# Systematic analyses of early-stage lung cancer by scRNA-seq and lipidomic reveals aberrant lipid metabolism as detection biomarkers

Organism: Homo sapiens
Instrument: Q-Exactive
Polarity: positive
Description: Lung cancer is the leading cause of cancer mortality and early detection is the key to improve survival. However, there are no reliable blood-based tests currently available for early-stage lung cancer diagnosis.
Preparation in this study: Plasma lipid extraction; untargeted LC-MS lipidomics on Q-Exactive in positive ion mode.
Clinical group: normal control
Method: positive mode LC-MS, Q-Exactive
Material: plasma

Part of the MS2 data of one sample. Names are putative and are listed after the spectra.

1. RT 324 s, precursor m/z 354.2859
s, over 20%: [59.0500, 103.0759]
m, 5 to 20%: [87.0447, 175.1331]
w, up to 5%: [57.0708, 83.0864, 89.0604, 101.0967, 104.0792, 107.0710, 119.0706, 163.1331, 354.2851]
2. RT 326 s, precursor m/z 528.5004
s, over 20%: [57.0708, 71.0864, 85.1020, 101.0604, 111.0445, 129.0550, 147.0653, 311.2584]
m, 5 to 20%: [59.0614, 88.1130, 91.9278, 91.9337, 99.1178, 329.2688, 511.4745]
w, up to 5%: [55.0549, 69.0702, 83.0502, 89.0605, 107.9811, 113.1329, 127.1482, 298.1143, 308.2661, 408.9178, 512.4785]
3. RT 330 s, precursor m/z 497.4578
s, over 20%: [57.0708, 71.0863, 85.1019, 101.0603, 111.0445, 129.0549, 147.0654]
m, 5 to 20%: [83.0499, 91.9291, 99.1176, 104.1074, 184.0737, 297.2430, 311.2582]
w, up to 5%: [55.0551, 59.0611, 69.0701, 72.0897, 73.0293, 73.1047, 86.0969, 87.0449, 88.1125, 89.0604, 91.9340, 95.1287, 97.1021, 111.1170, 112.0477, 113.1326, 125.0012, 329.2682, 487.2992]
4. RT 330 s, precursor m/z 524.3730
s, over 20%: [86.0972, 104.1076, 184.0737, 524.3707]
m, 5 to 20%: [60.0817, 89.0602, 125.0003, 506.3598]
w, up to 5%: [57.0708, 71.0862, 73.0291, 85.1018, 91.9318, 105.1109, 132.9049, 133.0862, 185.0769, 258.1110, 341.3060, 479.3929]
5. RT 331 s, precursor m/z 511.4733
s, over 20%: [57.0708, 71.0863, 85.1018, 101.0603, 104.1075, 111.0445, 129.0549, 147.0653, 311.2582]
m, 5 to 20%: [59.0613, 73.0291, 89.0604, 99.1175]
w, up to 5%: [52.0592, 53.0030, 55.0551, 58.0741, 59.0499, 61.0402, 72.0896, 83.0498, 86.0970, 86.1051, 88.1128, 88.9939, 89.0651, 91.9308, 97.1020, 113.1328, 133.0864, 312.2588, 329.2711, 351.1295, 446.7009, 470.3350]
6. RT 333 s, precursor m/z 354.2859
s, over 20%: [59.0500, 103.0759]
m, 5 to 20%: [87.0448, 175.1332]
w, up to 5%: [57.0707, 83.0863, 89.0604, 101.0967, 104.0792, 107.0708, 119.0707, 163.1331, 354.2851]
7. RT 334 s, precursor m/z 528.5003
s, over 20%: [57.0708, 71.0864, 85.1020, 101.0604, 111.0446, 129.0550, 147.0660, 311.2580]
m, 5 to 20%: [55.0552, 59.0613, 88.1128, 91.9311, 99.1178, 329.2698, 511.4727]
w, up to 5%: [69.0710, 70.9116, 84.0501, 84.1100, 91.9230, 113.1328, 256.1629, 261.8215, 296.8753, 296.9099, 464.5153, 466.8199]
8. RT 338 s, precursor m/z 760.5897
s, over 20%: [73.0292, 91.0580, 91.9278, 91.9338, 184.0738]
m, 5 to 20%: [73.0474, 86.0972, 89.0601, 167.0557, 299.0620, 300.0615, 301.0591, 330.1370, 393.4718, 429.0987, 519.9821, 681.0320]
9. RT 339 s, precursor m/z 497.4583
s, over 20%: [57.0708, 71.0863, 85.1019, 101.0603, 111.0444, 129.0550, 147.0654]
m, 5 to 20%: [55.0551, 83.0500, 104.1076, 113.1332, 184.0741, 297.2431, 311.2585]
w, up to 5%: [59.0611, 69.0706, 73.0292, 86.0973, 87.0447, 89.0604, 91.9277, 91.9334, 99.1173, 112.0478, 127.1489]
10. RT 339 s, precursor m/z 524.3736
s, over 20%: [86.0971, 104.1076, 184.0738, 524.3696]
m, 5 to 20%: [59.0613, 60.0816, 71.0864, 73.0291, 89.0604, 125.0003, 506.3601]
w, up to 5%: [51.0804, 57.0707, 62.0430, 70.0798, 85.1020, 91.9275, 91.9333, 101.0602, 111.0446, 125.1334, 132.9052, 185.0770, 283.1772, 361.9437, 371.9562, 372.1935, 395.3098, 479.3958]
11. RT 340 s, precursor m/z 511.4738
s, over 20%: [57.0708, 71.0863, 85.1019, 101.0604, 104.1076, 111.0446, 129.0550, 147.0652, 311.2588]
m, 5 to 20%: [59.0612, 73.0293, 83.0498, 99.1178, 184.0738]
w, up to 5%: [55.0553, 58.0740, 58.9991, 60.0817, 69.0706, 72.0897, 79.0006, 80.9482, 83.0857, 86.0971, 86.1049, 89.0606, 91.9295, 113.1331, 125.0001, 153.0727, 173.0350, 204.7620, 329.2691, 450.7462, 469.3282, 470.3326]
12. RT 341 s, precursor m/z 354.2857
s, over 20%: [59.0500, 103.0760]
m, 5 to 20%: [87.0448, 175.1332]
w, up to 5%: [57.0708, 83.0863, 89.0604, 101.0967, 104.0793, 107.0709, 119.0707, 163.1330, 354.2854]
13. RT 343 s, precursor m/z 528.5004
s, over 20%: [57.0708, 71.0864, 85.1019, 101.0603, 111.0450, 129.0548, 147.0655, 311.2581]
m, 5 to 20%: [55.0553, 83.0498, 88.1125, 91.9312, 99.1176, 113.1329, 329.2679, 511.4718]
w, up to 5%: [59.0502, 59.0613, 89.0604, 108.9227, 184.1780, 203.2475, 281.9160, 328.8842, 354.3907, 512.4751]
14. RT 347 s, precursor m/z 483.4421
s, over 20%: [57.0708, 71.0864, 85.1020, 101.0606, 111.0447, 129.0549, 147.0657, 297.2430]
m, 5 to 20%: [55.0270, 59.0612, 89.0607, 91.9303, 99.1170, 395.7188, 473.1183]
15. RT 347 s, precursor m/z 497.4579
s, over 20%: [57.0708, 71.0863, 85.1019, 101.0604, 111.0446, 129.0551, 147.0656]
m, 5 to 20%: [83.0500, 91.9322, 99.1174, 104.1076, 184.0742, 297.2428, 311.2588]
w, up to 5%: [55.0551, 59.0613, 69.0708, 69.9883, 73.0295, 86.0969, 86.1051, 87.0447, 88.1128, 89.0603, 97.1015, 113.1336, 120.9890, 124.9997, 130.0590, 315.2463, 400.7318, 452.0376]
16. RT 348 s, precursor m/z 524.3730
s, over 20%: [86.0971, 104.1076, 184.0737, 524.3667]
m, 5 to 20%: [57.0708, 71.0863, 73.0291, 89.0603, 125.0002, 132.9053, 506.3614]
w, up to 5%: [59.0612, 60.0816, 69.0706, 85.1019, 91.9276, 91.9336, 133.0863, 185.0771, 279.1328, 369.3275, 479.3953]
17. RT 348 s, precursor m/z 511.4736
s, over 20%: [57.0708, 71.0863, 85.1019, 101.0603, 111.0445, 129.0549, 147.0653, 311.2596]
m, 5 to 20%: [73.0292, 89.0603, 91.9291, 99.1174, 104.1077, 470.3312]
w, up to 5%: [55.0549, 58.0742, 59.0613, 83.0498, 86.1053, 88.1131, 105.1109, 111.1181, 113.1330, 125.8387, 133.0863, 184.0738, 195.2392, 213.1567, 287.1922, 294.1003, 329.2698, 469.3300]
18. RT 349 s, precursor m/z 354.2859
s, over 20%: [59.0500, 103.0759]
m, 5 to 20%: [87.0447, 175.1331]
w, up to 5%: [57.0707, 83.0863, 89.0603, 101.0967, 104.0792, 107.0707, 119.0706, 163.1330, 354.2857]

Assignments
1 (354.2859): Ion C17H40NO6+, likely [M+NH4]+ of C17H36O6; structure open.
Assigned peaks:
354.2851 precursor
175.1331 C9H19O3+
103.0759 C5H11O2+
87.0447 C4H7O2+
59.0500 C3H7O+
Chance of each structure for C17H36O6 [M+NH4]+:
CCCCOCCOCCOCOCCOCCOCCCC (0.42)
other (0.58)
2 (528.5004): Composition C32H66NO4+; not identified further.
Assigned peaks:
511.4745 C32H63O4+
329.2688 C19H37O4+
147.0653 C6H11O4+
129.0550 C6H9O3+
111.0445 C6H7O2+
101.0604 C5H9O2+
99.1178 C7H15+
85.1020 C6H13+
71.0864 C5H11+
57.0708 C4H9+
3 (497.4578): Composition C31H61O4+; not identified further.
Assigned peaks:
311.2582 C19H35O3+
297.2430 C18H33O3+
147.0654 C6H11O4+
129.0549 C6H9O3+
111.0445 C6H7O2+
101.0603 C5H9O2+
99.1176 C7H15+
85.1019 C6H13+
83.0499 C5H7O+
71.0863 C5H11+
57.0708 C4H9+
4 (524.3730): Level 3: LPC 18:0 | C26H54NO7P | [M+H]+.
Assigned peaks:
524.3707 precursor
506.3598 C26H53NO6P+
184.0737 C5H15NO4P+
125.0003 C2H6O4P+
104.1076 C5H14NO+
86.0972 C5H12N+
73.0291 C3H5O2+
71.0862 C5H11+
60.0817 C3H10N+
5 (511.4733): Composition C32H63O4+; not identified further. Class: Fatty Acyls.
Assigned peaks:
311.2582 C19H35O3+
147.0653 C6H11O4+
129.0549 C6H9O3+
113.1328 C8H17+
111.0445 C6H7O2+
101.0603 C5H9O2+
99.1175 C7H15+
85.1018 C6H13+
73.0291 C3H5O2+
71.0863 C5H11+
57.0708 C4H9+
6 (354.2859): Ion C17H40NO6+, likely [M+NH4]+ of C17H36O6; structure open. Class: Organooxygen compounds.
Assigned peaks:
354.2851 precursor
175.1332 C9H19O3+
103.0759 C5H11O2+
87.0448 C4H7O2+
59.0500 C3H7O+
Chance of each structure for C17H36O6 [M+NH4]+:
CCCCOCCOCCOCOCCOCCOCCCC (0.42)
other (0.58)
7 (528.5003): Composition C32H66NO4+; not identified further.
Assigned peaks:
511.4727 C32H63O4+
329.2698 C19H37O4+
147.0660 C6H11O4+
129.0550 C6H9O3+
113.1328 C8H17+
111.0446 C6H7O2+
101.0604 C5H9O2+
99.1178 C7H15+
85.1020 C6H13+
71.0864 C5H11+
57.0708 C4H9+
55.0552 C4H7+
8 (760.5897): phosphatidylcholine; PC 34:1; C42H82NO8P; [M+H]+. Sum composition; the individual chains are not resolved.
Assigned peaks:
184.0738 C5H15NO4P+
86.0972 C5H12N+
73.0292 C3H5O2+
9 (497.4583): Composition C31H61O4+; not identified further.
Assigned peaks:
311.2585 C19H35O3+
297.2431 C18H33O3+
147.0654 C6H11O4+
129.0550 C6H9O3+
113.1332 C8H17+
111.0444 C6H7O2+
101.0603 C5H9O2+
99.1173 C7H15+
85.1019 C6H13+
83.0500 C5H7O+
71.0863 C5H11+
57.0708 C4H9+
55.0551 C4H7+
10 (524.3736): Fragments are those of a lysophosphatidylcholine. Mass fits LPC 18:0, C26H54NO7P, as [M+H]+.
Assigned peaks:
524.3696 precursor
506.3601 C26H53NO6P+
184.0738 C5H15NO4P+
125.0003 C2H6O4P+
104.1076 C5H14NO+
86.0971 C5H12N+
73.0291 C3H5O2+
71.0864 C5H11+
60.0816 C3H10N+
11 (511.4738): Composition C32H63O4+; not identified further. Class: Fatty Acyls.
Assigned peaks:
329.2691 C19H37O4+
311.2588 C19H35O3+
147.0652 C6H11O4+
129.0550 C6H9O3+
113.1331 C8H17+
111.0446 C6H7O2+
101.0604 C5H9O2+
99.1178 C7H15+
85.1019 C6H13+
83.0498 C5H7O+
73.0293 C3H5O2+
71.0863 C5H11+
57.0708 C4H9+
55.0553 C4H7+
12 (354.2857): Ion C17H40NO6+, likely [M+NH4]+ of C17H36O6; structure open.
Assigned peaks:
354.2854 precursor
175.1332 C9H19O3+
103.0760 C5H11O2+
87.0448 C4H7O2+
59.0500 C3H7O+
Chance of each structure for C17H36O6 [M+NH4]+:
CCCCOCCOCCOCOCCOCCOCCCC (0.42)
other (0.58)
13 (528.5004): Composition C32H66NO4+; not identified further.
Assigned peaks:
511.4718 C32H63O4+
329.2679 C19H37O4+
147.0655 C6H11O4+
129.0548 C6H9O3+
113.1329 C8H17+
111.0450 C6H7O2+
101.0603 C5H9O2+
99.1176 C7H15+
85.1019 C6H13+
83.0498 C5H7O+
71.0864 C5H11+
57.0708 C4H9+
55.0553 C4H7+
14 (483.4421): Ion C30H59O4+, likely [M+H]+ of C30H58O4; structure open.
Assigned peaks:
297.2430 C18H33O3+
147.0657 C6H11O4+
129.0549 C6H9O3+
111.0447 C6H7O2+
101.0606 C5H9O2+
99.1170 C7H15+
85.1020 C6H13+
71.0864 C5H11+
57.0708 C4H9+
Chance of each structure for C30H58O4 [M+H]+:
bis(10-methylundecyl) hexanedioate, CC(C)CCCCCCCCCOC(=O)CCCCC(=O)OCCCCCCCCCC(C)C (0.24)
didodecyl hexanedioate, CCCCCCCCCCCCOC(=O)CCCCC(=O)OCCCCCCCCCCCC (0.09)
bis(2-ethyldecyl) hexanedioate, CCCCCCCCC(CC)COC(=O)CCCCC(=O)OCC(CC)CCCCCCCC (0.05)
bis(2-butyloctyl) hexanedioate, CCCCCCC(CCCC)COC(=O)CCCCC(=O)OCC(CCCC)CCCCCC (0.04)
other (0.58)
15 (497.4579): Composition C31H61O4+; not identified further.
Assigned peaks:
311.2588 C19H35O3+
297.2428 C18H33O3+
147.0656 C6H11O4+
129.0551 C6H9O3+
113.1336 C8H17+
111.0446 C6H7O2+
101.0604 C5H9O2+
99.1174 C7H15+
87.0447 C4H7O2+
85.1019 C6H13+
83.0500 C5H7O+
71.0863 C5H11+
57.0708 C4H9+
16 (524.3730): lysophosphatidylcholine; LPC 18:0; C26H54NO7P; [M+H]+.
Assigned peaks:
506.3614 C26H53NO6P+
184.0737 C5H15NO4P+
125.0002 C2H6O4P+
104.1076 C5H14NO+
86.0971 C5H12N+
73.0291 C3H5O2+
71.0863 C5H11+
60.0816 C3H10N+
57.0708 C4H9+
17 (511.4736): Composition C32H63O4+; not identified further. Class: Fatty Acyls.
Assigned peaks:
311.2596 C19H35O3+
147.0653 C6H11O4+
129.0549 C6H9O3+
113.1330 C8H17+
111.0445 C6H7O2+
101.0603 C5H9O2+
99.1174 C7H15+
85.1019 C6H13+
83.0498 C5H7O+
73.0292 C3H5O2+
71.0863 C5H11+
57.0708 C4H9+
18 (354.2859): Ion C17H40NO6+, likely [M+NH4]+ of C17H36O6; structure open. Class: Organooxygen compounds.
Assigned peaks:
354.2857 precursor
175.1331 C9H19O3+
103.0759 C5H11O2+
87.0447 C4H7O2+
59.0500 C3H7O+
Chance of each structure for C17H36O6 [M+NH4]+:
CCCCOCCOCCOCOCCOCCOCCCC (0.42)
other (0.58)
